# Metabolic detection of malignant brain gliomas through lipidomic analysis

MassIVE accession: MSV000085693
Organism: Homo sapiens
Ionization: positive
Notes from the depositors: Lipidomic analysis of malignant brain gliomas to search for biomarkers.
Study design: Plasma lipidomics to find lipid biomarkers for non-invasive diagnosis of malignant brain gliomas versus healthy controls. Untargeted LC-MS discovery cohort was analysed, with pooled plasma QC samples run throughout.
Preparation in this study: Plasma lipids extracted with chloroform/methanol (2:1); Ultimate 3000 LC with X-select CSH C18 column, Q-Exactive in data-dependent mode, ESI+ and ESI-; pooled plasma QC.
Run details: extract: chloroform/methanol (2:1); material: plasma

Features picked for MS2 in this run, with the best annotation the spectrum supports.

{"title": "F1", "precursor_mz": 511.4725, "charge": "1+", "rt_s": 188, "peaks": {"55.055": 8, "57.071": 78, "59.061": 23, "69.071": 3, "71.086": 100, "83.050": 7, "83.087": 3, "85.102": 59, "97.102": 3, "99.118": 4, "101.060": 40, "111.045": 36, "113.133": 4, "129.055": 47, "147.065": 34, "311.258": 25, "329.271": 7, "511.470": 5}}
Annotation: The ion is C32H63O4+. Class: Fatty Acyls.
Fragment ions: m/z 55.055 C4H7+; m/z 57.071 C4H9+; m/z 71.086 C5H11+; m/z 83.050 C5H7O+; m/z 85.102 C6H13+; m/z 99.118 C7H15+; m/z 101.060 C5H9O2+; m/z 111.045 C6H7O2+; m/z 129.055 C6H9O3+; m/z 147.065 C6H11O4+; m/z 311.258 C19H35O3+; m/z 329.271 C19H37O4+; m/z 511.470 C32H63O4+ precursor

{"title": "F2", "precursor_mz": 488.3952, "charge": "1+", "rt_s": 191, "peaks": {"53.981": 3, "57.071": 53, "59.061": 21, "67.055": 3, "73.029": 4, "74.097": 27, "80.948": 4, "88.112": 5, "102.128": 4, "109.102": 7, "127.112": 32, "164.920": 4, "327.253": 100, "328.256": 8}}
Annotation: The ion is C27H54NO6+. Class: Glycerolipids.
Fragment ions: m/z 57.071 C4H9+; m/z 73.029 C3H5O2+; m/z 109.102 C8H13+; m/z 127.112 C8H15O+; m/z 327.253 C19H35O4+

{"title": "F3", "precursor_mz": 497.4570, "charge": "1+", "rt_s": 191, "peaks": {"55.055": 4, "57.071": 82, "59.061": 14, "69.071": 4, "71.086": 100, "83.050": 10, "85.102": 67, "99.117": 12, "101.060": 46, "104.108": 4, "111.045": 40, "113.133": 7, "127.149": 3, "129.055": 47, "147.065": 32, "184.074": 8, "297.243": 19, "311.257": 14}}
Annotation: The ion is C31H61O4+. Class: Fatty Acyls.
Fragment ions: m/z 55.055 C4H7+; m/z 57.071 C4H9+; m/z 71.086 C5H11+; m/z 83.050 C5H7O+; m/z 85.102 C6H13+; m/z 99.117 C7H15+; m/z 101.060 C5H9O2+; m/z 111.045 C6H7O2+; m/z 113.133 C8H17+; m/z 129.055 C6H9O3+; m/z 147.065 C6H11O4+; m/z 297.243 C18H33O3+

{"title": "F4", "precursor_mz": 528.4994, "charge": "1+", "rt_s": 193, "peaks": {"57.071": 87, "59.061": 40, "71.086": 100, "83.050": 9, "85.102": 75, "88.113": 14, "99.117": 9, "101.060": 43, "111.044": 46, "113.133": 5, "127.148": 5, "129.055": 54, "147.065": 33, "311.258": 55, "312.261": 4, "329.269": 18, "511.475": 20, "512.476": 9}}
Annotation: The ion is C32H66NO4+. Class: Fatty Acyls.
Fragment ions: m/z 57.071 C4H9+; m/z 71.086 C5H11+; m/z 83.050 C5H7O+; m/z 85.102 C6H13+; m/z 99.117 C7H15+; m/z 101.060 C5H9O2+; m/z 111.044 C6H7O2+; m/z 113.133 C8H17+; m/z 127.148 C9H19+; m/z 129.055 C6H9O3+; m/z 147.065 C6H11O4+; m/z 329.269 C19H37O4+; m/z 511.475 C32H63O4+

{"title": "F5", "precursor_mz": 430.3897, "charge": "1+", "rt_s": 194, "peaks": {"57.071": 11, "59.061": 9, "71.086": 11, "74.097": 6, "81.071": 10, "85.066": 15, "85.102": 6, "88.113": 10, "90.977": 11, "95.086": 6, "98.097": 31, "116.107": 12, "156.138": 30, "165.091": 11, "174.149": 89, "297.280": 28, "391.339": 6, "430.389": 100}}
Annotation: C25H52NO4+; most likely C25H51NO4 as [M+H]+. No structure assigned. Class: Fatty Acyls.
Fragment ions: m/z 57.071 C4H9+; m/z 71.086 C5H11+; m/z 74.097 C4H12N+; m/z 81.071 C6H9+; m/z 85.066 C5H9O+; m/z 85.102 C6H13+; m/z 88.113 C5H14N+; m/z 95.086 C7H11+; m/z 98.097 C6H12N+; m/z 116.107 C6H14NO+; m/z 156.138 C9H18NO+; m/z 165.091 C10H13O2+; m/z 174.149 C9H20NO2+; m/z 297.280 C19H37O2+; m/z 430.389 C25H52NO4+ precursor
Possible structures for C25H51NO4 [M+H]+ (probability): CCCCCCCCCCCCCCCC(=O)OC(C)CN(CC(C)O)CC(C)O (in silico), p=0.19; something else, p=0.81
